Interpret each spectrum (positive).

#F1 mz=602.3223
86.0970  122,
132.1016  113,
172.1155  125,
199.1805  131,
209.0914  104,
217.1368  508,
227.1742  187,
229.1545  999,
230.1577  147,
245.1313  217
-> C27H48N5O8S+; most likely C27H47N5O8S as [M+H]+. No structure assigned. tR 4.3 min.

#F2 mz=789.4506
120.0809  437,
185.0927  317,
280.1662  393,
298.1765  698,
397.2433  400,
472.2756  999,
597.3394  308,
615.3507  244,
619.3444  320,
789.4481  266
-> C38H61N8O10+; most likely C38H60N8O10 as [M+H]+. No structure assigned. tR 4.4 min.

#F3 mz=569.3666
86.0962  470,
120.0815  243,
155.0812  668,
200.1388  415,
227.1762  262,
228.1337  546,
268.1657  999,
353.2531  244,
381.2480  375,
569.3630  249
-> C27H49N6O7+; most likely C27H48N6O7 as [M+H]+. No structure assigned. tR 4.4 min.

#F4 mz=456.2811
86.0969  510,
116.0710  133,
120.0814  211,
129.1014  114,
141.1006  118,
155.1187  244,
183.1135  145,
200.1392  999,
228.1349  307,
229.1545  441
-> C21H38N5O6+; most likely C21H37N5O6 as [M+H]+. No structure assigned. tR 4.0 min.
Possible structures for C21H37N5O6 [M+H]+ (probability): CC(C)CC(NC(=O)C(N)CC(N)=O)C(=O)NC(CC(C)C)C(=O)N1CCCC1C(=O)O (in silico): 0.05; CCC(C)C(NC(=O)C(N)CC(N)=O)C(=O)NC(CC(C)C)C(=O)N1CCCC1C(=O)O (in silico): 0.04; CCC(C)C(NC(=O)C(CC(C)C)NC(=O)C(N)CC(N)=O)C(=O)N1CCCC1C(=O)O (in silico): 0.03; something else: 0.88

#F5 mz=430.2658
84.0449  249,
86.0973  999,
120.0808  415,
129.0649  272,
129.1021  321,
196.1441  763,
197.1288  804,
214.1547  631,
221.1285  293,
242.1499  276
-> C19H36N5O6+; most likely C19H35N5O6 as [M+H]+. No structure assigned. tR 3.8 min.
Possible structures for C19H35N5O6 [M+H]+ (probability): CC(C)CC(NC(=O)C(N)CCC(N)=O)C(=O)NC(CC(C)C)C(=O)NCC(=O)O: 0.15; something else: 0.85

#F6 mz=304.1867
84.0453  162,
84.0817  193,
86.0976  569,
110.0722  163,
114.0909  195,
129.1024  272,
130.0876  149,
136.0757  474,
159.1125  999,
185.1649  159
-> C13H26N3O5+; most likely C13H25N3O5 as [M+H]+. No structure assigned. tR 3.1 min.

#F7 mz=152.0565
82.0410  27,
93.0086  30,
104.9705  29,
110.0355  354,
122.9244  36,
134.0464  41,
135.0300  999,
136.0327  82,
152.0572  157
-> The ion is C5H6N5O+. tR 1.4 min.

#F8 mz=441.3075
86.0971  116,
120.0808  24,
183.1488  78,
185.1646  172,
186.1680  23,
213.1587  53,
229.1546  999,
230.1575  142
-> C22H41N4O5+; most likely C22H40N4O5 as [M+H]+. No structure assigned. tR 4.2 min.

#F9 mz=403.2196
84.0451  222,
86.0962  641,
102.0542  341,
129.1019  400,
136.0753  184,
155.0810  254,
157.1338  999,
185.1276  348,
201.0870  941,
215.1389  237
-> C17H31N4O7+; most likely C17H30N4O7 as [M+H]+. No structure assigned. tR 3.3 min.
Possible structures for C17H30N4O7 [M+H]+ (probability): CC(C)CC(NC(=O)C(C)N)C(=O)NC(CCC(=O)O)C(=O)NC(C)C(=O)O (in silico): 0.06; CC(C)CC(NC(=O)C(C)N)C(=O)NC(C)C(=O)NC(CCC(=O)O)C(=O)O: 0.04; CCC(C)C(NC(=O)C(C)N)C(=O)NC(CCC(=O)O)C(=O)NC(C)C(=O)O (in silico): 0.04; something else: 0.86

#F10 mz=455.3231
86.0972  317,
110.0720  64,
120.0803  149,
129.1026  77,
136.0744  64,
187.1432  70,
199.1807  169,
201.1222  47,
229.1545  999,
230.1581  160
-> The ion is C23H43N4O5+. tR 4.3 min.

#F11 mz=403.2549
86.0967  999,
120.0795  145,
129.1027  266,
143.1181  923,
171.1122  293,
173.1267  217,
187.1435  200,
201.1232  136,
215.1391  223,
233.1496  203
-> C18H35N4O6+; most likely C18H34N4O6 as [M+H]+. No structure assigned. tR 3.8 min.

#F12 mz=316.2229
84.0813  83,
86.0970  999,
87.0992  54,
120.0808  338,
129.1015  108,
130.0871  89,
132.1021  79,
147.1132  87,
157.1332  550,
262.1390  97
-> C15H30N3O4+; most likely C15H29N3O4 as [M+H]+. No structure assigned. tR 4.0 min.
Possible structures for C15H29N3O4 [M+H]+ (probability): Ala-Ile-Ile, CCC(C)C(NC(=O)C(NC(=O)C(C)N)C(C)CC)C(=O)O: 0.08; Ala-Ile-Leu, CCC(C)C(NC(=O)C(C)N)C(=O)NC(CC(C)C)C(=O)O: 0.06; Ala-Leu-Ile, CCC(C)C(NC(=O)C(CC(C)C)NC(=O)C(C)N)C(=O)O: 0.05; Ala-Leu-Leu, CC(C)CC(NC(=O)C(CC(C)C)NC(=O)C(C)N)C(=O)O: 0.03; something else: 0.78

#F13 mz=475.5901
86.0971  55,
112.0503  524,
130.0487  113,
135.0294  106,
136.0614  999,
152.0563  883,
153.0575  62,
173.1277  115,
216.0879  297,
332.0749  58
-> Unknown. tR 2.9 min.

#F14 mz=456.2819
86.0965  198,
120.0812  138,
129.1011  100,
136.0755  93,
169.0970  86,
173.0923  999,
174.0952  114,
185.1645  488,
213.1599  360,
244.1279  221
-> The ion is C21H38N5O6+. tR 3.4 min.

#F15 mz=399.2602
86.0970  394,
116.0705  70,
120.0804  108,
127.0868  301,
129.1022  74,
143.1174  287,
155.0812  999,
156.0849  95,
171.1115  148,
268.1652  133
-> C19H35N4O5+; most likely C19H34N4O5 as [M+H]+. No structure assigned. tR 4.1 min.

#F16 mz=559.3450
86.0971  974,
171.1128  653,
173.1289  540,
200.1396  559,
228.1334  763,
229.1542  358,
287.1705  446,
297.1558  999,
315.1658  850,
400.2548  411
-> C25H47N6O8+; most likely C25H46N6O8 as [M+H]+. No structure assigned. tR 4.2 min.

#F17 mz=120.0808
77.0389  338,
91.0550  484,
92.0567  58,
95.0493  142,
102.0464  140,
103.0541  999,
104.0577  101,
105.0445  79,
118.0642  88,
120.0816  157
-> The ion is C8H10N+. May be an in-source fragment. tR 1.6 min.

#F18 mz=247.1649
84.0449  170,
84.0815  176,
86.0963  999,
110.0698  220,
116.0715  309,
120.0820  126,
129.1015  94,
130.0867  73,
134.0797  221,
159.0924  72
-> C11H23N2O4+; most likely C11H22N2O4 as [M+H]+. No structure assigned. tR 3.2 min.

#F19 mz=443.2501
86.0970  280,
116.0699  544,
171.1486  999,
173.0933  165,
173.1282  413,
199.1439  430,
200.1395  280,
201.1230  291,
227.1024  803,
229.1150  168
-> C20H35N4O7+; most likely C20H34N4O7 as [M+H]+. No structure assigned. tR 3.4 min.
Possible structures for C20H34N4O7 [M+H]+ (probability): CC(C)C(N)C(=O)NC(C(=O)NC(CCC(=O)O)C(=O)N1CCCC1C(=O)O)C(C)C (in silico): 0.15; CCC(C)C(NC(=O)C(C)(C)N)C(=O)NC(CCC(=O)O)C(=O)N1CCCC1C(=O)O (in silico): 0.04; something else: 0.81

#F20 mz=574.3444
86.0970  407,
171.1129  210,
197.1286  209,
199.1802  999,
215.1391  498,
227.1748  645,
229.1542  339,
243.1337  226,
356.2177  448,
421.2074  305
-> C26H48N5O9+; most likely C26H47N5O9 as [M+H]+. No structure assigned. tR 4.0 min.

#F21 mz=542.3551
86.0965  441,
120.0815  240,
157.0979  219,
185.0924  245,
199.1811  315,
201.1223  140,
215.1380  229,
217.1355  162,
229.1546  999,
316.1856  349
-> C26H48N5O7+; most likely C26H47N5O7 as [M+H]+. No structure assigned. tR 4.3 min.

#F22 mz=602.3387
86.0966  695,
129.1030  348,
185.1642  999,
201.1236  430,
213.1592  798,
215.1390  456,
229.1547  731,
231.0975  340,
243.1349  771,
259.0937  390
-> C27H48N5O10+; most likely C27H47N5O10 as [M+H]+. No structure assigned. tR 4.0 min.

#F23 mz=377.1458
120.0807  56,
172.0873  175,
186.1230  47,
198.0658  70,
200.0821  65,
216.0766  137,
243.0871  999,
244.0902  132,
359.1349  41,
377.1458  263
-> Best structure, with high confidence: Riboflavin, Cc1cc2nc3c(=O)[nH]c(=O)nc-3n(CC(O)C(O)C(O)CO)c2cc1C (C17H20N4O6, [M+H]+). tR 3.8 min.
Possible structures for C17H20N4O6 [M+H]+ (probability): Riboflavin, Cc1cc2nc3c(=O)[nH]c(=O)nc-3n(CC(O)C(O)C(O)CO)c2cc1C: 0.94; something else: 0.06

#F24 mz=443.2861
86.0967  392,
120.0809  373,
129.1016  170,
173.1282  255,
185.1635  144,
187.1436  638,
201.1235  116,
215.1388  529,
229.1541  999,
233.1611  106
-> C21H39N4O6+; most likely C21H38N4O6 as [M+H]+. No structure assigned. tR 4.1 min.

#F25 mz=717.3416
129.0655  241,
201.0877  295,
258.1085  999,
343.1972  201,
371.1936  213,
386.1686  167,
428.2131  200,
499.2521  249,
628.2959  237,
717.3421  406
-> C29H49N8O13+; most likely C29H48N8O13 as [M+H]+. No structure assigned. tR 3.4 min.

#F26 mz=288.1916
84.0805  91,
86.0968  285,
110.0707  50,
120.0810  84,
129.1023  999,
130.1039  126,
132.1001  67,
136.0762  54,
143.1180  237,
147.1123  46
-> C13H26N3O4+; most likely C13H25N3O4 as [M+H]+. No structure assigned. tR 3.6 min.
Possible structures for C13H25N3O4 [M+H]+ (probability): Gly-Val-Ile, CCC(C)C(NC(=O)C(NC(=O)CN)C(C)C)C(=O)O: 0.06; Gly-Val-Leu, CC(C)CC(NC(=O)C(NC(=O)CN)C(C)C)C(=O)O: 0.04; something else: 0.90

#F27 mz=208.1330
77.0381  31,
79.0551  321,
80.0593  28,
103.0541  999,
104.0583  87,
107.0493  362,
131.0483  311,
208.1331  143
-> The ion is C12H18NO2+. tR 2.5 min.

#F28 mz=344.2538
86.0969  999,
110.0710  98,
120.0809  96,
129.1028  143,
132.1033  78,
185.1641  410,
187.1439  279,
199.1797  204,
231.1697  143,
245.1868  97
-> C17H34N3O4+; most likely C17H33N3O4 as [M+H]+. No structure assigned. tR 4.0 min.

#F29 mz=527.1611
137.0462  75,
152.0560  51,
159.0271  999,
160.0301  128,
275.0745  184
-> The ion is C20H24N8NaO8+. tR 1.5 min.
Possible structures for C10H12N4O4 [2M+Na]+ (probability): Deoxyinosine, O=c1[nH]cnc2c1ncn2C1CC(O)C(CO)O1: 0.30; O=c1[nH]cnc2c1ncn2C1OC(CO)CC1O: 0.03; something else: 0.67

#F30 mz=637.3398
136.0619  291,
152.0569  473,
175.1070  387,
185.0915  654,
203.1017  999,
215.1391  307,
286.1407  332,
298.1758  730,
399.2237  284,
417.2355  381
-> C26H49N6O12+; most likely C26H48N6O12 as [M+H]+. No structure assigned. tR 3.3 min.
Possible structures for C26H48N6O12 [M+H]+ (probability): CC(C)CC(N)C(=O)NC(C(=O)NC(C(=O)NC(C(=O)NC(C(=O)NC(C(=O)O)C(C)O)C(C)O)C(C)O)C(C)O)C(C)O (in silico): 0.17; CCC(C)C(NC(=O)C(NC(=O)C(NC(=O)C(NC(=O)C(NC(=O)C(N)C(C)O)C(C)O)C(C)O)C(C)O)C(C)O)C(=O)O (in silico): 0.03; something else: 0.80

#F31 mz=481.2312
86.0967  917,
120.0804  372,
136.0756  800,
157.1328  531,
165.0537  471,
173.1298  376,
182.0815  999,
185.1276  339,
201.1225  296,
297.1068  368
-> C22H33N4O8+; most likely C22H32N4O8 as [M+H]+. No structure assigned. tR 3.5 min.
Possible structures for C22H32N4O8 [M+H]+ (probability): CC(C)CC(N)C(=O)NC(C)C(=O)NC(CC(=O)O)C(=O)NC(Cc1ccc(O)cc1)C(=O)O (in silico): 0.08; CCC(C)C(N)C(=O)NC(C)C(=O)NC(CC(=O)O)C(=O)NC(Cc1ccc(O)cc1)C(=O)O (in silico): 0.03; something else: 0.89

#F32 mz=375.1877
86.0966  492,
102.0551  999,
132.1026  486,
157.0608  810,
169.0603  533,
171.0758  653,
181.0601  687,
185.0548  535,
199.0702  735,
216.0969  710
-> C15H27N4O7+; most likely C15H26N4O7 as [M+H]+. No structure assigned. tR 3.1 min.
Possible structures for C15H26N4O7 [M+H]+ (probability): Asn-Glu-Leu, CC(C)CC(NC(=O)C(CCC(=O)O)NC(=O)C(N)CC(N)=O)C(=O)O: 0.13; Asn-Glu-Ile, CCC(C)C(NC(=O)C(CCC(=O)O)NC(=O)C(N)CC(N)=O)C(=O)O: 0.09; something else: 0.78

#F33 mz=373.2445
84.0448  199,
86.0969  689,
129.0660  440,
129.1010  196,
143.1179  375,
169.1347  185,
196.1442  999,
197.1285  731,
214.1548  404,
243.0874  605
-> C17H33N4O5+; most likely C17H32N4O5 as [M+H]+. No structure assigned. tR 3.8 min.

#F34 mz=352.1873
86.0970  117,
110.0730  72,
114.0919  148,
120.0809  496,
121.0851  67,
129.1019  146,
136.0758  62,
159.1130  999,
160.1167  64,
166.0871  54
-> C17H26N3O5+; most likely C17H25N3O5 as [M+H]+. No structure assigned. tR 3.8 min.
Possible structures for C17H25N3O5 [M+H]+ (probability): Ser-Val-Phe, CC(C)C(NC(=O)C(N)CO)C(=O)NC(Cc1ccccc1)C(=O)O: 0.19; Val-Ser-Phe, CC(C)C(N)C(=O)NC(CO)C(=O)NC(Cc1ccccc1)C(=O)O: 0.04; something else: 0.77

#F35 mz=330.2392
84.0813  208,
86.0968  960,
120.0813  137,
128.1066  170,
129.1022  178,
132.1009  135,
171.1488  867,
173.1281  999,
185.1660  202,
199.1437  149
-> C16H32N3O4+; most likely C16H31N3O4 as [M+H]+. No structure assigned. tR 3.9 min.

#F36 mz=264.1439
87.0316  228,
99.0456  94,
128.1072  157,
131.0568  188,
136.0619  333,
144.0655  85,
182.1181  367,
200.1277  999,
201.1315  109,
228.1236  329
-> C11H22NO6+; most likely C11H21NO6 as [M+H]+. No structure assigned. tR 1.2 min.
Possible structures for C11H21NO6 [M+H]+ (probability): CC(C)CC(NCC(=O)C(O)C(O)CO)C(=O)O: 0.19; CC(C)CC(NCC1(O)OCC(O)C1O)C(=O)O (in silico): 0.16; something else: 0.65

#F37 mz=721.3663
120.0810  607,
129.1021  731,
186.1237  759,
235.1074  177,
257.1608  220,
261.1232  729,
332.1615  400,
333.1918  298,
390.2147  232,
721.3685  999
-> C36H49N8O8+; most likely C36H48N8O8 as [M+H]+. No structure assigned. tR 4.4 min.

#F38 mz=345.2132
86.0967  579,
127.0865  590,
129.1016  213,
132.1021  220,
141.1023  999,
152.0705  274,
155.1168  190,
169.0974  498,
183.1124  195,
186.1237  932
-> C15H29N4O5+; most likely C15H28N4O5 as [M+H]+. No structure assigned. tR 3.6 min.
Possible structures for C15H28N4O5 [M+H]+ (probability): Asn-Val-Leu, CC(C)CC(NC(=O)C(NC(=O)C(N)CC(N)=O)C(C)C)C(=O)O: 0.19; Asn-Val-Ile, CCC(C)C(NC(=O)C(NC(=O)C(N)CC(N)=O)C(C)C)C(=O)O: 0.05; something else: 0.76

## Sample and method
Organism or sample type: Kyphosus vaigiensis
Mass spectrometer: maXis
Preparation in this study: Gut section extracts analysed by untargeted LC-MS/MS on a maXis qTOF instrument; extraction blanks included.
Treatment: wild diet
Setting: wild-caught
Material: gut (foregut or midgut)
Title: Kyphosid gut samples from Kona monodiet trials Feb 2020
